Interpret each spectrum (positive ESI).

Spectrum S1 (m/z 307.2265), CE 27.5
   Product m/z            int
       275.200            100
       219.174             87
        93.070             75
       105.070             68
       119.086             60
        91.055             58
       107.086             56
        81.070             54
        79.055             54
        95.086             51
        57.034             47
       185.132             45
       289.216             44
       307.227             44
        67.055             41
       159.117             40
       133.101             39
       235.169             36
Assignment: The ion is C19H31O3+.
Peak assignments: 57.034 C3H5O+; 67.055 C5H7+; 79.055 C6H7+; 81.070 C6H9+; 91.055 C7H7+; 93.070 C7H9+; 95.086 C7H11+; 105.070 C8H9+; 107.086 C8H11+; 119.086 C9H11+; 133.101 C10H13+; 159.117 C12H15+; 219.174 C15H23O+; 235.169 C15H23O2+; 275.200 C18H27O2+; 289.216 C19H29O2+; 307.227 C19H31O3+ (precursor)

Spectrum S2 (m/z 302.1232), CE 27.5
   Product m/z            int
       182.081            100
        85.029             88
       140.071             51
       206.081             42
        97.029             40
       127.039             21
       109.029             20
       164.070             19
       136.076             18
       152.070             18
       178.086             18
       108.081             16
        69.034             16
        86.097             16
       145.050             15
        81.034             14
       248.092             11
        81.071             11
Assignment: The ion is C13H20NO7+.
Peak assignments: 69.034 C4H5O+; 81.034 C5H5O+; 81.071 C6H9+; 85.029 C4H5O2+; 86.097 C5H12N+; 97.029 C5H5O2+; 108.081 C7H10N+; 109.029 C6H5O2+; 127.039 C6H7O3+; 136.076 C8H10NO+; 140.071 C7H10NO2+; 145.050 C6H9O4+; 152.070 C8H10NO2+; 164.070 C9H10NO2+; 178.086 C10H12NO2+; 182.081 C9H12NO3+; 206.081 C11H12NO3+; 248.092 C13H14NO4+

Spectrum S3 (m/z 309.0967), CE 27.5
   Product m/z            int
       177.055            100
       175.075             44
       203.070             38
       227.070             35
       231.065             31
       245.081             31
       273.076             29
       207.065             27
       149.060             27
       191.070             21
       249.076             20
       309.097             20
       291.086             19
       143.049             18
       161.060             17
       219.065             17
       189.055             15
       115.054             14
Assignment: The ion is C15H17O7+.
Peak assignments: 115.054 C9H7+; 143.049 C10H7O+; 149.060 C9H9O2+; 161.060 C10H9O2+; 175.075 C11H11O2+; 177.055 C10H9O3+; 189.055 C11H9O3+; 191.070 C11H11O3+; 203.070 C12H11O3+; 207.065 C11H11O4+; 219.065 C12H11O4+; 227.070 C14H11O3+; 231.065 C13H11O4+; 245.081 C14H13O4+; 249.076 C13H13O5+; 273.076 C15H13O5+; 291.086 C15H15O6+; 309.097 C15H17O7+ (precursor)

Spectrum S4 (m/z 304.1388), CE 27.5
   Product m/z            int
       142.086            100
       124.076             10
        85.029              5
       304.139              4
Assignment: The ion is C13H22NO7+.
Peak assignments: 85.029 C4H5O2+; 124.076 C7H10NO+; 142.086 C7H12NO2+; 304.139 C13H22NO7+ (precursor)

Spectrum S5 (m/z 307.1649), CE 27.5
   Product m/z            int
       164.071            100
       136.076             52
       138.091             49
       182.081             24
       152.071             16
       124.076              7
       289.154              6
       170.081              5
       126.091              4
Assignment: The ion is C16H23N2O4+.
Peak assignments: 124.076 C7H10NO+; 126.091 C7H12NO+; 136.076 C8H10NO+; 138.091 C8H12NO+; 152.071 C8H10NO2+; 164.071 C9H10NO2+; 170.081 C8H12NO3+; 182.081 C9H12NO3+; 289.154 C16H21N2O3+

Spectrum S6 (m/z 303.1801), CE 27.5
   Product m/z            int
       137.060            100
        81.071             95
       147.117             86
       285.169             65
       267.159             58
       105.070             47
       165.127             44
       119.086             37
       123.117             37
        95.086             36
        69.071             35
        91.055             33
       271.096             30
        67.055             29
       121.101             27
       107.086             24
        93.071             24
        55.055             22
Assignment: C15H27O6+; most likely C15H26O6 as [M+H]+. No structure assigned.
Peak assignments: 55.055 C4H7+; 67.055 C5H7+; 69.071 C5H9+; 81.071 C6H9+; 91.055 C7H7+; 93.071 C7H9+; 95.086 C7H11+; 105.070 C8H9+; 107.086 C8H11+; 119.086 C9H11+; 121.101 C9H13+; 123.117 C9H15+; 137.060 C8H9O2+; 147.117 C11H15+; 165.127 C11H17O+; 267.159 C15H23O4+; 285.169 C15H25O5+

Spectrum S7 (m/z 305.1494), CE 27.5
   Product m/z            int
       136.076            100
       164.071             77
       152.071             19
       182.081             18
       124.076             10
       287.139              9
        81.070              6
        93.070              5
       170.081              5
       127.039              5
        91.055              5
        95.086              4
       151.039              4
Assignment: The ion is C16H21N2O4+. Class: Pyridines and derivatives.
Peak assignments: 81.070 C6H9+; 91.055 C7H7+; 93.070 C7H9+; 95.086 C7H11+; 124.076 C7H10NO+; 127.039 C6H7O3+; 136.076 C8H10NO+; 151.039 C8H7O3+; 152.071 C8H10NO2+; 164.071 C9H10NO2+; 170.081 C8H12NO3+; 182.081 C9H12NO3+; 287.139 C16H19N2O3+

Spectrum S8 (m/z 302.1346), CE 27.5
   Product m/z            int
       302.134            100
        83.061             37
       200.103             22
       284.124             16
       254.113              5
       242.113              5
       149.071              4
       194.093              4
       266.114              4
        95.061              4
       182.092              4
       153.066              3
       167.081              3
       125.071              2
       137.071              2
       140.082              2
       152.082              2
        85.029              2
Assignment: The ion is C12H20N3O6+.
Peak assignments: 83.061 C4H7N2+; 85.029 C4H5O2+; 95.061 C5H7N2+; 125.071 C6H9N2O+; 137.071 C7H9N2O+; 140.082 C6H10N3O+; 149.071 C8H9N2O+; 152.082 C7H10N3O+; 153.066 C7H9N2O2+; 167.081 C8H11N2O2+; 182.092 C8H12N3O2+; 194.093 C9H12N3O2+; 200.103 C8H14N3O3+; 242.113 C10H16N3O4+; 254.113 C11H16N3O4+; 266.114 C12H16N3O4+; 284.124 C12H18N3O5+; 302.134 C12H20N3O6+ (precursor)

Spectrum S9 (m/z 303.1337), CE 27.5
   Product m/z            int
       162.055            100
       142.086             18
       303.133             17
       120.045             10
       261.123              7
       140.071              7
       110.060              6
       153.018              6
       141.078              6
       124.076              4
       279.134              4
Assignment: Formula C16H18N2O4 ([M+H]+), rings plus double bonds: 9. No structure assigned.
Peak assignments: 110.060 C6H8NO+; 120.045 C7H6NO+; 124.076 C7H10NO+; 140.071 C7H10NO2+; 142.086 C7H12NO2+; 153.018 C7H5O4+; 162.055 C9H8NO2+; 261.123 C14H17N2O3+; 303.133 C16H19N2O4+ (precursor)

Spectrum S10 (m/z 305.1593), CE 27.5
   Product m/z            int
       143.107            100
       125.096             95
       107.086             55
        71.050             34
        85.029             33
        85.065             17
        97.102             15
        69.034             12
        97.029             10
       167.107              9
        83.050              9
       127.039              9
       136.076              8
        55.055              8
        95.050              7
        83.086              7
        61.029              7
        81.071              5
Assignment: The ion is C14H25O7+.
Peak assignments: 55.055 C4H7+; 61.029 C2H5O2+; 69.034 C4H5O+; 71.050 C4H7O+; 81.071 C6H9+; 83.050 C5H7O+; 83.086 C6H11+; 85.029 C4H5O2+; 85.065 C5H9O+; 95.050 C6H7O+; 97.029 C5H5O2+; 97.102 C7H13+; 107.086 C8H11+; 125.096 C8H13O+; 127.039 C6H7O3+; 143.107 C8H15O2+; 167.107 C10H15O2+

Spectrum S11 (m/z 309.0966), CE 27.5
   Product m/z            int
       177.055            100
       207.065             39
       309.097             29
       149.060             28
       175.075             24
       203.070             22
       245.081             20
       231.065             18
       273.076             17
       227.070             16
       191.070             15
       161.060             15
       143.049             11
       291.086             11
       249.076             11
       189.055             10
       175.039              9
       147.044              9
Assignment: The ion is C15H17O7+.
Peak assignments: 143.049 C10H7O+; 147.044 C9H7O2+; 149.060 C9H9O2+; 161.060 C10H9O2+; 175.039 C10H7O3+; 175.075 C11H11O2+; 177.055 C10H9O3+; 189.055 C11H9O3+; 191.070 C11H11O3+; 203.070 C12H11O3+; 207.065 C11H11O4+; 227.070 C14H11O3+; 231.065 C13H11O4+; 245.081 C14H13O4+; 249.076 C13H13O5+; 273.076 C15H13O5+; 291.086 C15H15O6+; 309.097 C15H17O7+ (precursor)

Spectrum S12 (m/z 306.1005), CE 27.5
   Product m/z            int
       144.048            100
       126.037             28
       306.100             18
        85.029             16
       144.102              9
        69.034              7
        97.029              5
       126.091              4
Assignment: C12H20NO6S+; most likely C12H19NO6S as [M+H]+. No structure assigned.
Ranked candidates for C12H19NO6S [M+H]+: Cc1ncsc1CCOC1OC(CO)C(O)C(O)C1O (in silico): 21%; Cc1csc(CCOC2OC(CO)C(O)C(O)C2O)n1: 3%; something else: 76%
Peak assignments: 69.034 C4H5O+; 85.029 C4H5O2+; 97.029 C5H5O2+; 126.037 C6H8NS+; 126.091 C7H12NO+; 144.048 C6H10NOS+; 144.102 C7H14NO2+; 306.100 C12H20NO6S+ (precursor)

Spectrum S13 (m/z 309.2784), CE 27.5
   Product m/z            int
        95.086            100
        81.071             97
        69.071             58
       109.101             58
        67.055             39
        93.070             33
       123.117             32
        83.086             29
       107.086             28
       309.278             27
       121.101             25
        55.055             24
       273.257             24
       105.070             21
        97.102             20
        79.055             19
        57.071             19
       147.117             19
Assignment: The ion is C20H37O2+. Class: Fatty Acyls.
Peak assignments: 55.055 C4H7+; 57.071 C4H9+; 67.055 C5H7+; 69.071 C5H9+; 79.055 C6H7+; 81.071 C6H9+; 83.086 C6H11+; 93.070 C7H9+; 95.086 C7H11+; 97.102 C7H13+; 105.070 C8H9+; 107.086 C8H11+; 109.101 C8H13+; 121.101 C9H13+; 123.117 C9H15+; 147.117 C11H15+; 273.257 C20H33+; 309.278 C20H37O2+ (precursor)

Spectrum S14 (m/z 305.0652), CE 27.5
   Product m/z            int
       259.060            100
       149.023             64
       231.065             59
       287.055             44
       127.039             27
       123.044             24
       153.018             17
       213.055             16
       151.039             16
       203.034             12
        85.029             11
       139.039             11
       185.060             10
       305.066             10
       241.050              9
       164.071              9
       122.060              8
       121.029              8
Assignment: C15H13O7+; most likely C15H12O7 as [M+H]+. No structure assigned.
Ranked candidates for C15H12O7 [M+H]+: Taxifolin, O=C1c2c(O)cc(O)cc2OC(c2ccc(O)c(O)c2)C1O: 8%; 2-(2,6-dihydroxyphenyl)-4,5,7-trihydroxy-4H-chromen-3-one, O=C1C(O)c2c(O)cc(O)cc2OC1c1c(O)cccc1O: 5%; 2-(3,5-dihydroxyphenyl)-4,5,7-trihydroxy-4H-chromen-3-one, O=C1C(O)c2c(O)cc(O)cc2OC1c1cc(O)cc(O)c1: 4%; something else: 83%
Peak assignments: 85.029 C4H5O2+; 121.029 C7H5O2+; 123.044 C7H7O2+; 127.039 C6H7O3+; 139.039 C7H7O3+; 149.023 C8H5O3+; 151.039 C8H7O3+; 153.018 C7H5O4+; 185.060 C12H9O2+; 203.034 C11H7O4+; 213.055 C13H9O3+; 231.065 C13H11O4+; 241.050 C14H9O4+; 259.060 C14H11O5+; 287.055 C15H11O6+; 305.066 C15H13O7+ (precursor)

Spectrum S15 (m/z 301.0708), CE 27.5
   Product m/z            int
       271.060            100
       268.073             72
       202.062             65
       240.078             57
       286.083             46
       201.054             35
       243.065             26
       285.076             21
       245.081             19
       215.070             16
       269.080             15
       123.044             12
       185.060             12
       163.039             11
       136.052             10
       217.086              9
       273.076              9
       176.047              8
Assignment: The ion is C16H13O6+.
Peak assignments: 123.044 C7H7O2+; 163.039 C9H7O3+; 185.060 C12H9O2+; 201.054 C12H9O3+; 202.062 C12H10O3+•; 215.070 C13H11O3+; 217.086 C13H13O3+; 240.078 C15H12O3+•; 243.065 C14H11O4+; 245.081 C14H13O4+; 271.060 C15H11O5+; 273.076 C15H13O5+

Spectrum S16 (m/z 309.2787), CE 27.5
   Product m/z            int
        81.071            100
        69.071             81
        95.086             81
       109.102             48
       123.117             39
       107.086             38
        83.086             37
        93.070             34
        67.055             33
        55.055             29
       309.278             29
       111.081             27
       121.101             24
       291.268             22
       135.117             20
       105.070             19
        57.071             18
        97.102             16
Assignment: The ion is C20H37O2+. Class: Fatty Acyls.
Peak assignments: 55.055 C4H7+; 57.071 C4H9+; 67.055 C5H7+; 69.071 C5H9+; 81.071 C6H9+; 83.086 C6H11+; 93.070 C7H9+; 95.086 C7H11+; 97.102 C7H13+; 105.070 C8H9+; 107.086 C8H11+; 109.102 C8H13+; 111.081 C7H11O+; 121.101 C9H13+; 123.117 C9H15+; 135.117 C10H15+; 291.268 C20H35O+; 309.278 C20H37O2+ (precursor)

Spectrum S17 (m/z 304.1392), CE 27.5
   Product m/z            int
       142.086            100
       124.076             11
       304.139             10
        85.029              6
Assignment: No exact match. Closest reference: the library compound, OCC(O)C(OC1OC(CO)C(O)C(O)C1O)C(O)C(O)CNc1ccc(O)cc1 ([M+H]+ 436.1813), shifted by -132.0423 (-C5H8O4). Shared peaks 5, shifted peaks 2. So [M+H]+ of C13H21NO7. Likely change: a pentose removed. The formula is firmer than the structure.
Peak assignments: 85.029 C4H5O2+; 124.076 C7H10NO+; 142.086 C7H12NO2+; 304.139 C13H22NO7+ (precursor)

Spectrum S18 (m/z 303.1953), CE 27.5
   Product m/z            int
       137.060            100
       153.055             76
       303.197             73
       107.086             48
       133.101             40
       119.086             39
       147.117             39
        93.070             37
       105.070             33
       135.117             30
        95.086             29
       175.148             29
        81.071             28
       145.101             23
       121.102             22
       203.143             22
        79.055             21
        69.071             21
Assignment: The ion is C19H27O3+.
Ranked candidates for C19H26O3 [M+H]+: 2-methoxy-17beta-estradiol, COc1cc2c(cc1O)CCC1C2CCC2(C)C(O)CCC12: 15%; something else: 85%
Peak assignments: 69.071 C5H9+; 79.055 C6H7+; 81.071 C6H9+; 93.070 C7H9+; 95.086 C7H11+; 105.070 C8H9+; 107.086 C8H11+; 119.086 C9H11+; 121.102 C9H13+; 133.101 C10H13+; 135.117 C10H15+; 137.060 C8H9O2+; 145.101 C11H13+; 147.117 C11H15+; 153.055 C8H9O3+; 175.148 C13H19+; 203.143 C14H19O+; 303.197 C19H27O3+ (precursor)

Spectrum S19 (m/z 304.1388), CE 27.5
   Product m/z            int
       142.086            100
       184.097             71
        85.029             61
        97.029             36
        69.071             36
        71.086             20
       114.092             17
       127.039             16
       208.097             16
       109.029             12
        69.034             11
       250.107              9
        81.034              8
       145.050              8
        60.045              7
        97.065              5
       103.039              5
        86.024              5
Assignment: The ion is C13H22NO7+.
Peak assignments: 60.045 C2H6NO+; 69.034 C4H5O+; 69.071 C5H9+; 71.086 C5H11+; 81.034 C5H5O+; 85.029 C4H5O2+; 86.024 C3H4NO2+; 97.029 C5H5O2+; 97.065 C6H9O+; 103.039 C4H7O3+; 109.029 C6H5O2+; 114.092 C6H12NO+; 127.039 C6H7O3+; 142.086 C7H12NO2+; 145.050 C6H9O4+; 184.097 C9H14NO3+; 208.097 C11H14NO3+; 250.107 C13H16NO4+

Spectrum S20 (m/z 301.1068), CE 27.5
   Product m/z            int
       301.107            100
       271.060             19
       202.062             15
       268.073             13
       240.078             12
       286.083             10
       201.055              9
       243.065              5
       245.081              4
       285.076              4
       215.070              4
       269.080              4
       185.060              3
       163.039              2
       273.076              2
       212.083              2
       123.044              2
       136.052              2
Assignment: C17H17O5+; most likely C17H16O5 as [M+H]+. No structure assigned.
Peak assignments: 123.044 C7H7O2+; 136.052 C8H8O2+•; 163.039 C9H7O3+; 185.060 C12H9O2+; 201.055 C12H9O3+; 202.062 C12H10O3+•; 212.083 C14H12O2+•; 215.070 C13H11O3+; 240.078 C15H12O3+•; 243.065 C14H11O4+; 245.081 C14H13O4+; 268.073 C16H12O4+•; 269.080 C16H13O4+; 271.060 C15H11O5+; 273.076 C15H13O5+; 285.076 C16H13O5+; 286.083 C16H14O5+•; 301.107 C17H17O5+ (precursor)

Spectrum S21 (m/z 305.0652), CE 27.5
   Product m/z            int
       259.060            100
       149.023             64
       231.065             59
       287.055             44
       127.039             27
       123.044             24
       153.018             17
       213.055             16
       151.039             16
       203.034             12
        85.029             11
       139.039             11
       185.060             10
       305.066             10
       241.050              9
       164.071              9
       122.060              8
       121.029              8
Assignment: C15H13O7+; most likely C15H12O7 as [M+H]+. No structure assigned.
Ranked candidates for C15H12O7 [M+H]+: Taxifolin, O=C1c2c(O)cc(O)cc2OC(c2ccc(O)c(O)c2)C1O: 8%; 2-(2,6-dihydroxyphenyl)-4,5,7-trihydroxy-4H-chromen-3-one, O=C1C(O)c2c(O)cc(O)cc2OC1c1c(O)cccc1O: 5%; 2-(3,5-dihydroxyphenyl)-4,5,7-trihydroxy-4H-chromen-3-one, O=C1C(O)c2c(O)cc(O)cc2OC1c1cc(O)cc(O)c1: 4%; something else: 83%
Peak assignments: 85.029 C4H5O2+; 121.029 C7H5O2+; 123.044 C7H7O2+; 127.039 C6H7O3+; 139.039 C7H7O3+; 149.023 C8H5O3+; 151.039 C8H7O3+; 153.018 C7H5O4+; 185.060 C12H9O2+; 203.034 C11H7O4+; 213.055 C13H9O3+; 231.065 C13H11O4+; 241.050 C14H9O4+; 259.060 C14H11O5+; 287.055 C15H11O6+; 305.066 C15H13O7+ (precursor)

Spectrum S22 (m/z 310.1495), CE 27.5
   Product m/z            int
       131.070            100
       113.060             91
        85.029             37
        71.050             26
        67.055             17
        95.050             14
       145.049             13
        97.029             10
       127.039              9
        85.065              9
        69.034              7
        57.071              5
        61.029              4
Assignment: C12H24NO8+; most likely C12H20O8 as [M+NH4]+. No structure assigned.
Peak assignments: 57.071 C4H9+; 61.029 C2H5O2+; 67.055 C5H7+; 69.034 C4H5O+; 71.050 C4H7O+; 85.029 C4H5O2+; 85.065 C5H9O+; 95.050 C6H7O+; 97.029 C5H5O2+; 113.060 C6H9O2+; 127.039 C6H7O3+; 131.070 C6H11O3+; 145.049 C6H9O4+

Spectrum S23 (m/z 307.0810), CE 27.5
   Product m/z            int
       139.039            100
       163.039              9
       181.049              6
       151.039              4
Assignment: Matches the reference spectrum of Epigallocatechin. Formula C15H14O7, ion [M+H]+, structure C1(O)Cc2c(O)cc(O)cc2OC1c1cc(O)c(O)c(O)c1. Class: Phenylpropanoids and polyketides > Flavonoids.
Peak assignments: 139.039 C7H7O3+; 151.039 C8H7O3+; 163.039 C9H7O3+; 181.049 C9H9O4+

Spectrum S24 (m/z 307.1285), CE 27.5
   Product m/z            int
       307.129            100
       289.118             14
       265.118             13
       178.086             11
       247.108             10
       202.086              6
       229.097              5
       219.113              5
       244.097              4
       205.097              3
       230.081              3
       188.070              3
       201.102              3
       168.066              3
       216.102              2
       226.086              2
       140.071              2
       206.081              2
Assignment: The ion is C15H19N2O5+.
Peak assignments: 140.071 C7H10NO2+; 168.066 C8H10NO3+; 178.086 C10H12NO2+; 188.070 C11H10NO2+; 201.102 C12H13N2O+; 202.086 C12H12NO2+; 205.097 C11H13N2O2+; 206.081 C11H12NO3+; 216.102 C13H14NO2+; 219.113 C12H15N2O2+; 226.086 C14H12NO2+; 229.097 C13H13N2O2+; 230.081 C13H12NO3+; 244.097 C14H14NO3+; 247.108 C13H15N2O3+; 265.118 C13H17N2O4+; 289.118 C15H17N2O4+; 307.129 C15H19N2O5+ (precursor)

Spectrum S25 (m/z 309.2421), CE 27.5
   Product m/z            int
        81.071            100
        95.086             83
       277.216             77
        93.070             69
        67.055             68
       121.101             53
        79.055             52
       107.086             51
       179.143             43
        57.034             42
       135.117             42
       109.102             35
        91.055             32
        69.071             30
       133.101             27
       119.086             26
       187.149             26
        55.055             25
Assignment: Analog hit: FA 18:3;O | [M+H]+ | delta +14.0157 | +CH2. (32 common, 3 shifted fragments) Formula C19H32O3, [M+H]+. Most simply one more CH2 (methylated form or homolog), position undetermined. Treat the relationship as a lead only.
Peak assignments: 55.055 C4H7+; 67.055 C5H7+; 69.071 C5H9+; 79.055 C6H7+; 81.071 C6H9+; 91.055 C7H7+; 93.070 C7H9+; 95.086 C7H11+; 107.086 C8H11+; 109.102 C8H13+; 119.086 C9H11+; 121.101 C9H13+; 133.101 C10H13+; 135.117 C10H15+; 179.143 C12H19O+; 277.216 C18H29O2+

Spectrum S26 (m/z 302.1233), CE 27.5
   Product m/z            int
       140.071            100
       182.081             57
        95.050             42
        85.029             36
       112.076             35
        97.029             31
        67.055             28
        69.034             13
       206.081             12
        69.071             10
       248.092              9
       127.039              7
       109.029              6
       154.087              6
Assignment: The ion is C13H20NO7+.
Peak assignments: 67.055 C5H7+; 69.034 C4H5O+; 69.071 C5H9+; 85.029 C4H5O2+; 95.050 C6H7O+; 97.029 C5H5O2+; 109.029 C6H5O2+; 112.076 C6H10NO+; 127.039 C6H7O3+; 140.071 C7H10NO2+; 154.087 C8H12NO2+; 182.081 C9H12NO3+; 206.081 C11H12NO3+; 248.092 C13H14NO4+

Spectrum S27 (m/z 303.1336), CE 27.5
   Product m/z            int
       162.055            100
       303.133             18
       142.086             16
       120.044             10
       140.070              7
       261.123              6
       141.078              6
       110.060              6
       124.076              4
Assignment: C16H19N2O4+; most likely C16H18N2O4 as [M+H]+. No structure assigned.
Peak assignments: 110.060 C6H8NO+; 120.044 C7H6NO+; 124.076 C7H10NO+; 140.070 C7H10NO2+; 142.086 C7H12NO2+; 162.055 C9H8NO2+; 261.123 C14H17N2O3+; 303.133 C16H19N2O4+ (precursor)

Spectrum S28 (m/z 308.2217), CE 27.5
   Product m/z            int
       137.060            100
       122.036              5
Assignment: Level 2: Dihydrocapsaicin | C18H29NO3 | [M+H]+ | COc1cc(CNC(=O)CCCCCCC(C)C)ccc1O The isomer n-vanillyldecanamide (CCCCCCCCCC(=O)NCc1ccc(O)c(OC)c1) fits about as well. Compound class: Phenols.
Peak assignments: 137.060 C8H9O2+

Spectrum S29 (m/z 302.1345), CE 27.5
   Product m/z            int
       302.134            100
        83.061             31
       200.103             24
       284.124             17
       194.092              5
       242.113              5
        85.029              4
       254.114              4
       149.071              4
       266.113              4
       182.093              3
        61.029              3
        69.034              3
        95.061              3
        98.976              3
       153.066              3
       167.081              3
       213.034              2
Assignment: The ion is C12H20N3O6+.
Peak assignments: 61.029 C2H5O2+; 69.034 C4H5O+; 83.061 C4H7N2+; 85.029 C4H5O2+; 95.061 C5H7N2+; 149.071 C8H9N2O+; 153.066 C7H9N2O2+; 167.081 C8H11N2O2+; 182.093 C8H12N3O2+; 194.092 C9H12N3O2+; 200.103 C8H14N3O3+; 242.113 C10H16N3O4+; 254.114 C11H16N3O4+; 266.113 C12H16N3O4+; 284.124 C12H18N3O5+; 302.134 C12H20N3O6+ (precursor)

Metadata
Species named by the depositors: Lespedeza thunbergii subsp. Formosa
MS platform: Q Exactive
Title: Reference metabolome of Lespedeza thunbergii subsp. Formosa, several tissues, redundant spectra removed
